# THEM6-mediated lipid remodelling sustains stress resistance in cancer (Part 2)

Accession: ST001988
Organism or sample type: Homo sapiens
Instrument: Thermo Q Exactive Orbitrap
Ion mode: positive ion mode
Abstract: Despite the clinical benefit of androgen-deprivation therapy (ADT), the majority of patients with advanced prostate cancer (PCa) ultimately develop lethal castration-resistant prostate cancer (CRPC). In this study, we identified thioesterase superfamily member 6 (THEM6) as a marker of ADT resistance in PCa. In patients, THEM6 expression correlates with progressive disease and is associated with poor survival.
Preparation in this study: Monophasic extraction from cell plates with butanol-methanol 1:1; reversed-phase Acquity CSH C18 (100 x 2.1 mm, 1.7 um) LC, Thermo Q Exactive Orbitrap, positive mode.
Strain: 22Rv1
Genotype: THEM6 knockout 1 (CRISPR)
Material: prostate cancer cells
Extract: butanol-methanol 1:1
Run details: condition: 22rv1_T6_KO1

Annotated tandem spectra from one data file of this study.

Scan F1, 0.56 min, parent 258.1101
104.107=100 C5H14NO+|258.110=33 C8H21NO6P+ (precursor)|184.073=4 C5H15NO4P+ (loss of C3H6O2)|125.000=4 C2H6O4P+|86.096=3 C5H12N+
Annotation: [M+H]+, C8H20NO6P, C[N+](C)(C)CCOP(=O)([O-])OCC(O)CO, Glycero-3-phosphocholine [level 2] Stereochemistry is not determined.

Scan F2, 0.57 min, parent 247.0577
85.029=100 C4H5O2+|173.021=56 C3H10O6P+ (loss of C3H6O2)|98.984=52 H4O4P+|86.032=38|188.100=37|175.119=15|187.095=12|147.033=8|57.992=8|137.829=8|60.081=7|80.002=7
Annotation: Ion C6H16O8P+, likely [M+H]+ of C6H15O8P; structure open.
Possible structures for C6H15O8P [M+H]+ (probability): glycero-3-phospho-(1'-glycerol), O=P(O)(OCC(O)CO)OCC(O)CO, p=0.53 | bis(1,3-dihydroxypropan-2-yl) hydrogen phosphate, O=P(O)(OC(CO)CO)OC(CO)CO, p=0.07 | O=P(O)(OCC(O)CO)OC(CO)CO, p=0.04 | other, p=0.36

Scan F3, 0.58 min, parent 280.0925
221.019=100 C5H11NaO6P+ (loss of C3H9N)|280.092=66 C8H20NNaO6P+ (precursor)|104.107=57 C5H14NO+ choline|86.096=8 C5H12N+
Annotation: Best structure, with high confidence: Glycero-3-phosphocholine, C[N+](C)(C)CCOP(=O)([O-])OCC(O)CO (C8H20NO6P, [M+Na]+). Class: Glycerophospholipids.
Possible structures for C8H20NO6P [M+Na]+ (probability): Glycero-3-phosphocholine, C[N+](C)(C)CCOP(=O)([O-])OCC(O)CO, p=0.98 | other, p=0.02

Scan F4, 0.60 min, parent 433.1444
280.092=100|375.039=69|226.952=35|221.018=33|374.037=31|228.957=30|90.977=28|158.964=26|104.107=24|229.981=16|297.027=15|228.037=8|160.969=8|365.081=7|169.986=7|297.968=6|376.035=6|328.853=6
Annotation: No annotation.

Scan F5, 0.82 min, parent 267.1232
267.123=100 C14H19O5+ (precursor)|107.049=65 C7H7O+|83.049=15 C5H7O+|101.060=13 C5H9O2+|71.049=11 C4H7O+|149.060=5 C9H9O2+|159.081=5|161.081=4
Annotation: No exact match. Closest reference: Phomopsolid B, CC=C(C)C(=O)OC1C=CC(=O)OC1C=CC(O)C(C)O ([M+H-H2O]+ 279.1227), shifted by -12.0000 (-C). 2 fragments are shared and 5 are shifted. Ion formula C14H19O5+. The link is tentative.

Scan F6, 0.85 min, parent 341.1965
267.123=100 C14H19O5+ (loss of C4H10O)|149.060=21 C9H9O2+|323.186=21 C18H27O5+ (loss of H2O)|285.134=10 C14H21O6+ (loss of C4H8)|107.049=10 C7H7O+|163.112=7 C11H15O+|119.071=7 C5H11O3+|101.060=4
Annotation: Composition C18H29O6+; not identified further. Class: Benzene and substituted derivatives.

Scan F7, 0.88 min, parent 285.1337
267.123=100 C14H19O5+ (loss of H2O)|107.049=58 C7H7O+|101.060=15 C5H9O2+|119.070=12 C5H11O3+|83.049=11 C5H7O+|71.049=9 C4H7O+|149.060=2
Annotation: Ion C14H21O6+, likely [M+H]+ of C14H20O6; structure open. Class: Fatty Acyls.
Possible structures for C14H20O6 [M+H]+ (probability): O=C(CCc1ccc(O)cc1)OCC(CO)(CO)CO (in silico), p=0.21 | other, p=0.79

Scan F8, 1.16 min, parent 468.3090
184.074=100 C5H15NO4P+|104.107=45 C5H14NO+|468.310=22 C22H47NO7P+ (precursor)|89.060=16 C4H9O2+|450.298=12 C22H45NO6P+ (loss of H2O)|133.086=9 C6H13O3+|283.176=8
Annotation: Fragments are those of a lysophosphatidylcholine. Mass fits LPC 14:0, C22H46NO7P, as [M+H]+.

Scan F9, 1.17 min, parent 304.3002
304.300=100 C21H38N+ (precursor)|91.054=8 C7H7+|212.237=7 C14H30N+ (loss of C7H8)|58.065=2 C3H8N+
Annotation: [M]+ of C21H38N: Benzododecinium, CCCCCCCCCCCC[N+](C)(C)Cc1ccccc1, or an isomer much like it. Class: Benzene and substituted derivatives.
Possible structures for C21H38N [M]+ (probability): Benzododecinium, CCCCCCCCCCCC[N+](C)(C)Cc1ccccc1, p=0.97 | other, p=0.03

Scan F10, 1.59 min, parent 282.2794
282.279=100 C18H36NO+ (precursor)|264.270=9 C18H34N+ (loss of H2O)|252.269=7 C17H34N+ (loss of CH2O)|247.242=3 C18H31+ (loss of H2O + NH3)|265.252=3 C18H33O+ (loss of NH3)|83.086=2 C6H11+|135.117=2 C10H15+|121.101=2 C9H13+|56.050=2 C3H6N+|95.086=2 C7H11+|184.074=1|109.101=1 C8H13+|100.076=1 C5H10NO+|97.101=1 C7H13+|57.070=1 C4H9+|94.955=1|52.049=1|50.999=1
Annotation: Composition C18H36NO+; not identified further.

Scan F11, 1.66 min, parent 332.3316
332.331=100 C23H42N+ (precursor)|240.269=7 C16H34N+ (loss of C7H8)|91.054=6 C7H7+|58.065=2 C3H8N+|252.919=1
Annotation: [M]+ of C23H42N: Benzyl-dimethyl-tetradecylammonium, CCCCCCCCCCCCCC[N+](C)(C)Cc1ccccc1, or an isomer much like it. Class: Benzene and substituted derivatives.
Possible structures for C23H42N [M]+ (probability): Benzyl-dimethyl-tetradecylammonium, CCCCCCCCCCCCCC[N+](C)(C)Cc1ccccc1, p=0.96 | other, p=0.04

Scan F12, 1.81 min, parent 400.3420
400.342=100 C23H46NO4+ (precursor)|85.029=52 C4H5O2+|341.268=16 C20H37O4+ (loss of C3H9N)|60.081=4 C3H10N+|61.928=3|69.070=2 C5H9+|53.080=2
Annotation: Fragments are those of a acylcarnitine. Mass fits CAR 16:0, C23H45NO4, as [M+H]+.

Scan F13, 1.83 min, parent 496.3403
184.074=100 C5H15NO4P+|104.107=87 C5H14NO+|496.340=39 C24H51NO7P+ (precursor)|478.329=15 C24H49NO6P+ (loss of H2O)|86.097=5 C5H12N+|313.274=3|258.111=2
Annotation: Level 3: LPC 16:0 | C24H50NO7P | [M+H]+. The spectrum gives chain length, not branching or attachment site.

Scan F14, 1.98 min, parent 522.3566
184.074=100 C5H15NO4P+|104.107=88 C5H14NO+|522.356=42 C26H53NO7P+ (precursor)|504.345=16 C26H51NO6P+ (loss of H2O)|86.096=5 C5H12N+|339.290=2|258.110=2|60.081=2
Annotation: lysophosphatidylcholine; LPC 18:1; C26H52NO7P; [M+H]+. The chain is known only by its carbons and double bonds.

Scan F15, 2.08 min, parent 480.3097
339.289=100 C21H39O3+|104.107=56 C5H14NO+|62.060=12 C2H8NO+|184.073=8 C5H15NO4P+|361.180=6|111.071=4
Annotation: Composition C23H47NO7P+; not identified further. Class: Glycerophospholipids.

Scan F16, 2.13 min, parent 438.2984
266.284=100 C18H36N+|284.295=64 C18H38NO+|438.297=59 C21H45NO6P+ (precursor)|420.288=43 C21H43NO5P+ (loss of H2O)|340.867=28|358.876=16|364.260=8|155.010=6 C3H8O5P+|239.149=5|89.060=5|381.259=4|176.953=4
Annotation: C21H44NO6P, [M+H]+: LPE O-16:1 or an isomer (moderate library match). Double-bond position and branching are not determined. Compound class: ether lysophosphatidylethanolamine.

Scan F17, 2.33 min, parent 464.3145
310.311=100 C20H40NO+|292.300=84 C20H38N+|464.313=80 C23H47NO6P+ (precursor)|446.302=72 C23H45NO5P+ (loss of H2O)|390.274=22|323.000=14|320.833=13|326.682=13|90.905=12|101.071=12|125.157=12
Annotation: [M+H]+ of LPE O-18:2, C23H46NO6P.

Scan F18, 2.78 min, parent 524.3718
184.074=100 C5H15NO4P+|104.107=90 C5H14NO+|524.372=42 C26H55NO7P+ (precursor)|506.361=16 C26H53NO6P+ (loss of H2O)|86.097=5 C5H12N+|258.111=2|341.305=2
Annotation: Level 3: LPC 18:0 | C26H54NO7P | [M+H]+. The spectrum gives chain length, not branching or attachment site.

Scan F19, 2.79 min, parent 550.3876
184.073=100 C5H15NO4P+|104.107=89 C5H14NO+|550.388=44 C28H57NO7P+ (precursor)|532.374=16|147.826=3|52.078=2
Annotation: Fragments are those of a lysophosphatidylcholine. Mass fits LPC 20:1, C28H56NO7P, as [M+H]+.

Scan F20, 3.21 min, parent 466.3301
294.316=100 C20H40N+|312.326=75 C20H42NO+|466.331=58 C23H49NO6P+ (precursor)|448.319=49 C23H47NO5P+ (loss of H2O)|392.292=19 C20H43NO4P+ (loss of C3H6O2)|445.280=6|149.032=6|275.744=5|364.992=5|438.337=5 C22H49NO5P+ (loss of CO)|324.764=5|131.120=5|63.067=4
Annotation: Ion C23H49NO6P+, likely [M+H]+ of C23H48NO6P; structure open. Class: Glycerophospholipids.

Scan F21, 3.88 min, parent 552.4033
184.074=100 C5H15NO4P+|104.107=95 C5H14NO+|552.405=58 C28H59NO7P+ (precursor)|534.394=9 C28H57NO6P+ (loss of H2O)|542.038=8|347.033=7|445.206=7|60.081=5 C3H10N+
Annotation: lysophosphatidylcholine; LPC 20:0; C28H58NO7P; [M+H]+. The spectrum gives chain length, not branching or attachment site.

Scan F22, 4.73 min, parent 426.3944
184.133=100 C10H18NO2+|408.383=82 C26H50NO2+ (loss of H2O)|166.123=66 C10H16NO+|242.284=24 C16H36N+|138.128=21 C9H16N+|85.101=10 C6H13+|57.070=10 C4H9+|57.966=6|78.889=5|62.003=5 C4N+
Annotation: Ion C26H52NO3+, likely [M+H]+ of C26H51NO3; structure open. Class: Fatty Acyls.
Possible structures for C26H51NO3 [M+H]+ (probability): CCCCCCCCCCCCCCCCNC(=O)CCCCCCCCC(=O)O (in silico), p=0.20 | other, p=0.80

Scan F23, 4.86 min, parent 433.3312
71.086=100 C5H11+|85.101=95 C6H13+|331.262=94|415.320=92 C27H43O3+ (loss of H2O)|149.024=40 C8H5O3+|397.311=39 C27H41O2+ (loss of 2 H2O)|57.070=37 C4H9+|145.101=28 C11H13+|165.164=28 C12H21+|368.755=26|383.673=24|81.070=21 C6H9+|70.012=20|83.937=19
Annotation: Composition C27H45O4+; not identified further.

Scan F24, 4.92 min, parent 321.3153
321.315=100 C22H41O+ (precursor)|303.305=23 C22H39+ (loss of H2O)|109.101=13 C8H13+|111.117=13 C8H15+|95.086=10 C7H11+|83.086=10 C6H11+|69.070=9 C5H9+|121.102=8 C9H13+|97.102=7 C7H13+|174.066=7|97.870=6|57.070=6 C4H9+|127.103=6|135.117=6 C10H15+|67.055=6 C5H7+
Annotation: Composition C22H41O+; not identified further.

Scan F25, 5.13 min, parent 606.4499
184.073=100 C5H15NO4P+|104.107=90 C5H14NO+|606.446=43 C32H65NO7P+ (precursor)|588.439=12 C32H63NO6P+ (loss of H2O)|168.053=6|223.993=5|287.991=5|89.043=5|98.875=5|130.095=5
Annotation: Fragments are those of a lysophosphatidylcholine. Mass fits LPC 24:1, C32H64NO7P, as [M+H]+. The chain is known only by its carbons and double bonds.

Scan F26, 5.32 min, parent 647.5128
184.074=100 C5H15NO4P+|618.684=3|206.197=3|435.464=3|325.817=3|573.979=3|446.266=3|483.007=3|149.895=3|59.050=2|86.910=2|62.043=2
Annotation: sphingomyelin; SM 30:1;O2; C35H71N2O6P; [M+H]+. Sum composition; the individual chains are not resolved.

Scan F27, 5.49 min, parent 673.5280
184.073=100 C5H15NO4P+
Annotation: [M+H]+ of SM 32:2;O2, C37H73N2O6P (rule-based lipid annotation).

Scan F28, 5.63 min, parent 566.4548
104.107=100 C5H14NO+|566.456=31 C30H65NO6P+ (precursor)|184.074=4 C5H15NO4P+|248.113=3|236.902=3|86.097=3|114.127=3|167.188=2|64.958=2
Annotation: Composition C30H65NO6P+; not identified further.

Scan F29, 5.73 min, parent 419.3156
149.023=100 C8H5O3+|71.086=92 C5H11+|85.101=55 C6H13+|57.070=37 C4H9+|127.148=7 C9H19+|167.034=5 C8H7O4+
Annotation: Formula only (level 4): ion C26H43O4+; adduct uncertain.
